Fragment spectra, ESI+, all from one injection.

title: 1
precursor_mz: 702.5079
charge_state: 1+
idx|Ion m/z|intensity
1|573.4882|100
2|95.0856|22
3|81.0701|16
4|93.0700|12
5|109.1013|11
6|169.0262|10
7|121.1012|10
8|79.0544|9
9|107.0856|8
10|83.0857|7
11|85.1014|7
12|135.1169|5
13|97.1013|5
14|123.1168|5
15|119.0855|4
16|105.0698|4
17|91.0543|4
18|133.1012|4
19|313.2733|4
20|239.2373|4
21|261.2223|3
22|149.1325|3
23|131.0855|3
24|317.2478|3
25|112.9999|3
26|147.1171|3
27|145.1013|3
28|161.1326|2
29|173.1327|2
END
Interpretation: The ion is C38H73NO8P+. Retention 397 s.
Fragment ions: 79.0544 C6H7+ | 81.0701 C6H9+ | 83.0857 C6H11+ | 85.1014 C6H13+ | 93.0700 C7H9+ | 95.0856 C7H11+ | 97.1013 C7H13+ | 105.0698 C8H9+ | 107.0856 C8H11+ | 109.1013 C8H13+ | 119.0855 C9H11+ | 121.1012 C9H13+ | 123.1168 C9H15+ | 135.1169 C10H15+ | 169.0262 C4H10O5P+ | 573.4882 C37H65O4+

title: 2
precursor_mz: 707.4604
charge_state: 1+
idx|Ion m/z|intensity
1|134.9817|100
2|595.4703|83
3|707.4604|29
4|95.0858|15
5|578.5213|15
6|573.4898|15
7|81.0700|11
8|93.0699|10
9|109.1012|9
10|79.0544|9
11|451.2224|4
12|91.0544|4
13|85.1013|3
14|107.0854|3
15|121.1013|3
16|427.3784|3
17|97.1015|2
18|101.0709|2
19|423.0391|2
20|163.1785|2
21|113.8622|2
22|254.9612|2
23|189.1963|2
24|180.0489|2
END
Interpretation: C38H69NaO8P+; most likely C38H69O8P as [M+Na]+. No structure assigned. Class: Glycerophospholipids. Retention 400 s.
Fragment ions: 79.0544 C6H7+ | 81.0700 C6H9+ | 91.0544 C7H7+ | 93.0699 C7H9+ | 95.0858 C7H11+ | 109.1012 C8H13+ | 134.9817 CH5NaO4P+ | 451.2224 C22H37NaO6P+ | 573.4898 C37H65O4+ | 707.4604 C38H69NaO8P+ precursor
Ranked candidates for C38H69O8P [M+Na]+: 0.30 CCC=CCC=CCC=CCCCCCCCC(=O)OC(COC(=O)CCCCCCCCCCCCCCC)COP(=O)(O)OC | 0.04 CCC=CCC=CCC=CCCCCCCCC(=O)OCC(COP(=O)(O)OC)OC(=O)CCCCCCCCCCCCCCC (in silico) | 0.03 CCCCC=CCC=CCCCCCCCC(=O)OC(COC(=O)CCCCCCCC=CCCCCCCC)COP(=O)(O)OC | 0.63 not listed

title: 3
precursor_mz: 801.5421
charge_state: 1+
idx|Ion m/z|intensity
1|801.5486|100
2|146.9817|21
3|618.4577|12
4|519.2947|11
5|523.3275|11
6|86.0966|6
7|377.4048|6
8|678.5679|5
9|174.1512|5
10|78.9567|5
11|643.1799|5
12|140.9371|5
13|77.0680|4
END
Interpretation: No confident match or formula. Retention 400 s.

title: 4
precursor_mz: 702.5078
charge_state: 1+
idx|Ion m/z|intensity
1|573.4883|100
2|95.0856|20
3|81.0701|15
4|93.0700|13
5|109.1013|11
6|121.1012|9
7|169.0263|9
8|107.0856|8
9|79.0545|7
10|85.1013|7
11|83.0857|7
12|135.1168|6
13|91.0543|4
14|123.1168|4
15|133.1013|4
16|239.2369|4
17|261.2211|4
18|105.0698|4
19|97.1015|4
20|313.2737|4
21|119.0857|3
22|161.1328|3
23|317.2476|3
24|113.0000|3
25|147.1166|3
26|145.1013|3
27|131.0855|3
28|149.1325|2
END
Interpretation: The ion is C38H73NO8P+. Retention 402 s.
Fragment ions: 79.0545 C6H7+ | 81.0701 C6H9+ | 83.0857 C6H11+ | 85.1013 C6H13+ | 91.0543 C7H7+ | 93.0700 C7H9+ | 95.0856 C7H11+ | 107.0856 C8H11+ | 109.1013 C8H13+ | 121.1012 C9H13+ | 123.1168 C9H15+ | 133.1013 C10H13+ | 135.1168 C10H15+ | 169.0263 C4H10O5P+ | 573.4883 C37H65O4+

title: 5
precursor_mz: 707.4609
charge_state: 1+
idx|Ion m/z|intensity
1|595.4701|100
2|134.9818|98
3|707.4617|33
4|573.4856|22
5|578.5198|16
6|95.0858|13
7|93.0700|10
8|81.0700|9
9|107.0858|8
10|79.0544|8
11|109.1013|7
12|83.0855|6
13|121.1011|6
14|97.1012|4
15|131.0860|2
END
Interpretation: C38H69NaO8P+; most likely C38H69O8P as [M+Na]+. No structure assigned. Retention 407 s.
Fragment ions: 79.0544 C6H7+ | 81.0700 C6H9+ | 83.0855 C6H11+ | 93.0700 C7H9+ | 95.0858 C7H11+ | 107.0858 C8H11+ | 109.1013 C8H13+ | 121.1011 C9H13+ | 134.9818 CH5NaO4P+ | 573.4856 C35H66NaO4+ | 707.4617 C38H69NaO8P+ precursor
Ranked candidates for C38H69O8P [M+Na]+: 0.30 CCC=CCC=CCC=CCCCCCCCC(=O)OC(COC(=O)CCCCCCCCCCCCCCC)COP(=O)(O)OC | 0.04 CCC=CCC=CCC=CCCCCCCCC(=O)OCC(COP(=O)(O)OC)OC(=O)CCCCCCCCCCCCCCC (in silico) | 0.03 CCCCC=CCC=CCCCCCCCC(=O)OC(COC(=O)CCCCCCCC=CCCCCCCC)COP(=O)(O)OC | 0.63 not listed

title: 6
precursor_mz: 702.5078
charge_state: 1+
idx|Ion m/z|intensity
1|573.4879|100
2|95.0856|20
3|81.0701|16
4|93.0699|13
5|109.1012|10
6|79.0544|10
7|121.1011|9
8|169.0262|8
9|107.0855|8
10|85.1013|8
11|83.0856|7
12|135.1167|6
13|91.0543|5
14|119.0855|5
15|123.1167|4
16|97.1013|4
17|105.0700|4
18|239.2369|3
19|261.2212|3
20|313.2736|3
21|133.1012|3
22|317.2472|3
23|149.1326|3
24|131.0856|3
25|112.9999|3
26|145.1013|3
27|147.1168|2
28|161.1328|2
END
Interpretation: The ion is C38H73NO8P+. Retention 407 s.
Fragment ions: 79.0544 C6H7+ | 81.0701 C6H9+ | 83.0856 C6H11+ | 85.1013 C6H13+ | 91.0543 C7H7+ | 93.0699 C7H9+ | 95.0856 C7H11+ | 97.1013 C7H13+ | 105.0700 C8H9+ | 107.0855 C8H11+ | 109.1012 C8H13+ | 119.0855 C9H11+ | 121.1011 C9H13+ | 123.1167 C9H15+ | 135.1167 C10H15+ | 169.0262 C4H10O5P+ | 573.4879 C37H65O4+

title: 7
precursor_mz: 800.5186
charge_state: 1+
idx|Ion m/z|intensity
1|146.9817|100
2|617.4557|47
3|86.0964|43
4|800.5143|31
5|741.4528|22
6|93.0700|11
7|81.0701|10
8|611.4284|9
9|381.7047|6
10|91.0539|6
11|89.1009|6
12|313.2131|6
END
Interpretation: C44H76NNaO8P+; most likely C44H76NO8P as [M+Na]+. No structure assigned. Retention 409 s.
Fragment ions: 81.0701 C6H9+ | 86.0964 C5H12N+ | 91.0539 C7H7+ | 93.0700 C7H9+ | 146.9817 C2H5NaO4P+ | 800.5143 C44H76NNaO8P+ precursor

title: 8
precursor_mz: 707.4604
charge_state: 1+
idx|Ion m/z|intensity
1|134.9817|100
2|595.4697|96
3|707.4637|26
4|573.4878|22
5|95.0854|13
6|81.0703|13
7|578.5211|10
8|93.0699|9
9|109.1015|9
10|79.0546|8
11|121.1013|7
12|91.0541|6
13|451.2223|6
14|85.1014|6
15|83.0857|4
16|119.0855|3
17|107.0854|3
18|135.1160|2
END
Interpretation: C38H69NaO8P+; most likely C38H69O8P as [M+Na]+. No structure assigned. Retention 412 s.
Fragment ions: 79.0546 C6H7+ | 81.0703 C6H9+ | 85.1014 C6H13+ | 91.0541 C7H7+ | 93.0699 C7H9+ | 95.0854 C7H11+ | 109.1015 C8H13+ | 121.1013 C9H13+ | 134.9817 CH5NaO4P+ | 451.2223 C22H37NaO6P+ | 707.4637 C38H69NaO8P+ precursor
Ranked candidates for C38H69O8P [M+Na]+: 0.30 CCC=CCC=CCC=CCCCCCCCC(=O)OC(COC(=O)CCCCCCCCCCCCCCC)COP(=O)(O)OC | 0.04 CCC=CCC=CCC=CCCCCCCCC(=O)OCC(COP(=O)(O)OC)OC(=O)CCCCCCCCCCCCCCC (in silico) | 0.03 CCCCC=CCC=CCCCCCCCC(=O)OC(COC(=O)CCCCCCCC=CCCCCCCC)COP(=O)(O)OC | 0.63 not listed

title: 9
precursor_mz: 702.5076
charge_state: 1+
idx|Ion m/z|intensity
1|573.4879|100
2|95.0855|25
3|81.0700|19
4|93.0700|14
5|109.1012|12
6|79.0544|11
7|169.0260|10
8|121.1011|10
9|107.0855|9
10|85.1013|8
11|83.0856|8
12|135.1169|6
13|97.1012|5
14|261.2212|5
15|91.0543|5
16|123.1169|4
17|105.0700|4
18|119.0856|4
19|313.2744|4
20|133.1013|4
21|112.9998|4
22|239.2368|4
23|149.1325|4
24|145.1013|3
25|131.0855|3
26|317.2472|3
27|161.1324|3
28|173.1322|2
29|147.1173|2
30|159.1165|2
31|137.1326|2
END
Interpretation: The ion is C38H73NO8P+. Retention 412 s.
Fragment ions: 79.0544 C6H7+ | 81.0700 C6H9+ | 83.0856 C6H11+ | 85.1013 C6H13+ | 91.0543 C7H7+ | 93.0700 C7H9+ | 95.0855 C7H11+ | 97.1012 C7H13+ | 105.0700 C8H9+ | 107.0855 C8H11+ | 109.1012 C8H13+ | 119.0856 C9H11+ | 121.1011 C9H13+ | 123.1169 C9H15+ | 135.1169 C10H15+ | 169.0260 C4H10O5P+ | 261.2212 C18H29O+ | 573.4879 C37H65O4+

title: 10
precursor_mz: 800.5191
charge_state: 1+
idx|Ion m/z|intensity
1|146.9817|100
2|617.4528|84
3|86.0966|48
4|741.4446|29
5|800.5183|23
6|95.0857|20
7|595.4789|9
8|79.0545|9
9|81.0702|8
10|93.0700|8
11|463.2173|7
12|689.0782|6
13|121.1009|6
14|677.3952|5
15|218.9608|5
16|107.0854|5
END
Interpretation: C44H76NNaO8P+; most likely C44H76NO8P as [M+Na]+. No structure assigned. Retention 414 s.
Fragment ions: 79.0545 C6H7+ | 81.0702 C6H9+ | 86.0966 C5H12N+ | 93.0700 C7H9+ | 95.0857 C7H11+ | 107.0854 C8H11+ | 121.1009 C9H13+ | 146.9817 C2H5NaO4P+ | 800.5183 C44H76NNaO8P+ precursor

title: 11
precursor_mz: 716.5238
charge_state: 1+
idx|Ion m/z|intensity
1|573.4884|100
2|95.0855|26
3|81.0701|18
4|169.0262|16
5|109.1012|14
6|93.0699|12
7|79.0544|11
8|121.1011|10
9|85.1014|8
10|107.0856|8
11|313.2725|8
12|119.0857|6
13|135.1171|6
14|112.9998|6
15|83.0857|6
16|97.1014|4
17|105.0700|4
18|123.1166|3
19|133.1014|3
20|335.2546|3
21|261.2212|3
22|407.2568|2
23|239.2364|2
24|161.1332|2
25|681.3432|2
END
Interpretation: The ion is C39H75NO8P+. Class: Glycerophospholipids. Retention 417 s.
Fragment ions: 79.0544 C6H7+ | 81.0701 C6H9+ | 83.0857 C6H11+ | 85.1014 C6H13+ | 93.0699 C7H9+ | 95.0855 C7H11+ | 107.0856 C8H11+ | 109.1012 C8H13+ | 112.9998 CH6O4P+ | 119.0857 C9H11+ | 121.1011 C9H13+ | 135.1171 C10H15+ | 169.0262 C4H10O5P+ | 573.4884 C37H65O4+

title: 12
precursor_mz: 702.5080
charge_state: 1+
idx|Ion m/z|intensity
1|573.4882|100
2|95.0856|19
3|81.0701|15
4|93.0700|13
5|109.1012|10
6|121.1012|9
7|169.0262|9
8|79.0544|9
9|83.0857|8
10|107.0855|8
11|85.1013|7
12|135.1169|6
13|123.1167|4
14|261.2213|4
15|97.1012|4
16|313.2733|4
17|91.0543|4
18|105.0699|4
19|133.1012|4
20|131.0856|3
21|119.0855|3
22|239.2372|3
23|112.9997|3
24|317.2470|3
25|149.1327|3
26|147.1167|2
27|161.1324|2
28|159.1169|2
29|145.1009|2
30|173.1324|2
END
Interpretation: The ion is C38H73NO8P+. Class: Glycerophospholipids. Retention 418 s.
Fragment ions: 79.0544 C6H7+ | 81.0701 C6H9+ | 83.0857 C6H11+ | 85.1013 C6H13+ | 93.0700 C7H9+ | 95.0856 C7H11+ | 97.1012 C7H13+ | 107.0855 C8H11+ | 109.1012 C8H13+ | 121.1012 C9H13+ | 123.1167 C9H15+ | 135.1169 C10H15+ | 169.0262 C4H10O5P+ | 261.2213 C18H29O+ | 573.4882 C37H65O4+

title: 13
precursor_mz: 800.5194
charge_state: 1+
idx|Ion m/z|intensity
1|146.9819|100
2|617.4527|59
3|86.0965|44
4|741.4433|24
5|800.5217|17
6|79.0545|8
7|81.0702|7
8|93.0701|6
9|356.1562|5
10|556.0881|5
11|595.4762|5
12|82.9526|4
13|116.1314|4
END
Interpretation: C44H76NNaO8P+; most likely C44H76NO8P as [M+Na]+. No structure assigned. Class: Glycerophospholipids. Retention 420 s.
Fragment ions: 79.0545 C6H7+ | 81.0702 C6H9+ | 86.0965 C5H12N+ | 93.0701 C7H9+ | 146.9819 C2H5NaO4P+ | 800.5217 C44H76NNaO8P+ precursor

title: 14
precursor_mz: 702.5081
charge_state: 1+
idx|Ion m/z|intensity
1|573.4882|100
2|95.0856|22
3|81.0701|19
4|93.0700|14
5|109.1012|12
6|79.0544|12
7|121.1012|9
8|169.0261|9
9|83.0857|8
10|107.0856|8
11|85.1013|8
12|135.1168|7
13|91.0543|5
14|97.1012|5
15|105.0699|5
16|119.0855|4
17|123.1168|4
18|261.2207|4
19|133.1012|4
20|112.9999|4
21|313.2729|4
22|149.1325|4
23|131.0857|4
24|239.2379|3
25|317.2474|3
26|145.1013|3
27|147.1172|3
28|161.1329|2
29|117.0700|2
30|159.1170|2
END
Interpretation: The ion is C38H73NO8P+. Retention 423 s.
Fragment ions: 79.0544 C6H7+ | 81.0701 C6H9+ | 83.0857 C6H11+ | 85.1013 C6H13+ | 91.0543 C7H7+ | 93.0700 C7H9+ | 95.0856 C7H11+ | 97.1012 C7H13+ | 105.0699 C8H9+ | 107.0856 C8H11+ | 109.1012 C8H13+ | 119.0855 C9H11+ | 121.1012 C9H13+ | 123.1168 C9H15+ | 135.1168 C10H15+ | 169.0261 C4H10O5P+ | 261.2207 C18H29O+ | 573.4882 C37H65O4+

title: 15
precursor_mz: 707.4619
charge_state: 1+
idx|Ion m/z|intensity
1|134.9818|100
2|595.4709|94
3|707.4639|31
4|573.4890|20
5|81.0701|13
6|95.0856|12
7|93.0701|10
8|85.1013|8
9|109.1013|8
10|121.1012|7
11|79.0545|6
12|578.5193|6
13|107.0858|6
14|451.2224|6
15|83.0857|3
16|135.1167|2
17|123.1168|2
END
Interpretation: C38H69NaO8P+; most likely C38H69O8P as [M+Na]+. No structure assigned. Class: Glycerophospholipids. Retention 428 s.
Fragment ions: 79.0545 C6H7+ | 81.0701 C6H9+ | 85.1013 C6H13+ | 93.0701 C7H9+ | 95.0856 C7H11+ | 107.0858 C8H11+ | 109.1013 C8H13+ | 121.1012 C9H13+ | 134.9818 CH5NaO4P+ | 451.2224 C22H37NaO6P+ | 573.4890 C37H65O4+ | 707.4639 C38H69NaO8P+ precursor
Ranked candidates for C38H69O8P [M+Na]+: 0.30 CCC=CCC=CCC=CCCCCCCCC(=O)OC(COC(=O)CCCCCCCCCCCCCCC)COP(=O)(O)OC | 0.04 CCC=CCC=CCC=CCCCCCCCC(=O)OCC(COP(=O)(O)OC)OC(=O)CCCCCCCCCCCCCCC (in silico) | 0.03 CCCCC=CCC=CCCCCCCCC(=O)OC(COC(=O)CCCCCCCC=CCCCCCCC)COP(=O)(O)OC | 0.63 not listed

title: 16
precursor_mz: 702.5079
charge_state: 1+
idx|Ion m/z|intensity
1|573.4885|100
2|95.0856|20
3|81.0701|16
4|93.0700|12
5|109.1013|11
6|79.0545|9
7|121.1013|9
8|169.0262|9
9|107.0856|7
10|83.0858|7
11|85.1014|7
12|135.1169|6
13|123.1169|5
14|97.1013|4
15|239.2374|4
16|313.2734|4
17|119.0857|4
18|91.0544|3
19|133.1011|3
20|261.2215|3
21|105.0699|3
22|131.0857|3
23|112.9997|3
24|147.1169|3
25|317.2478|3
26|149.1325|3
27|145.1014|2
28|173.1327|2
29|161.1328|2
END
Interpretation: The ion is C38H73NO8P+. Retention 428 s.
Fragment ions: 79.0545 C6H7+ | 81.0701 C6H9+ | 83.0858 C6H11+ | 85.1014 C6H13+ | 93.0700 C7H9+ | 95.0856 C7H11+ | 97.1013 C7H13+ | 107.0856 C8H11+ | 109.1013 C8H13+ | 121.1013 C9H13+ | 123.1169 C9H15+ | 135.1169 C10H15+ | 169.0262 C4H10O5P+ | 239.2374 C16H31O+ | 573.4885 C37H65O4+

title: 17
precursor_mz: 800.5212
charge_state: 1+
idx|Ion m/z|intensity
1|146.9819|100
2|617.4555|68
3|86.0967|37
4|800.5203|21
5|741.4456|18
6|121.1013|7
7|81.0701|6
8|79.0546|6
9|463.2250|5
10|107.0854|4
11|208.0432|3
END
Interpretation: C44H76NNaO8P+; most likely C44H76NO8P as [M+Na]+. No structure assigned. Retention 429 s.
Fragment ions: 79.0546 C6H7+ | 81.0701 C6H9+ | 86.0967 C5H12N+ | 121.1013 C9H13+ | 146.9819 C2H5NaO4P+ | 463.2250 C25H36O6P+ | 741.4456 C41H67NaO8P+ loss of C3H9N | 800.5203 C44H76NNaO8P+ precursor

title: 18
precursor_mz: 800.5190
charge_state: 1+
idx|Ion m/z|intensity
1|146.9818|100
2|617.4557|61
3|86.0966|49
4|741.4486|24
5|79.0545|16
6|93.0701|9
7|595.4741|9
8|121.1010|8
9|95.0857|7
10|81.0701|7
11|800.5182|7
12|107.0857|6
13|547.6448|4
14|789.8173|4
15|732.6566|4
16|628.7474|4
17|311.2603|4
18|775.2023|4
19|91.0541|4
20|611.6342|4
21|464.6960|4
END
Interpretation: C44H76NNaO8P+; most likely C44H76NO8P as [M+Na]+. No structure assigned. Retention 430 s.
Fragment ions: 79.0545 C6H7+ | 81.0701 C6H9+ | 86.0966 C5H12N+ | 93.0701 C7H9+ | 95.0857 C7H11+ | 107.0857 C8H11+ | 121.1010 C9H13+ | 146.9818 C2H5NaO4P+ | 595.4741 C39H63O4+ | 741.4486 C41H67NaO8P+ loss of C3H9N | 800.5182 C44H76NNaO8P+ precursor

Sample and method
Sample origin: Cucumis melo
MS platform: Q Exactive
Time: 5 days
Material: root, middle section
Project: bacterized roots
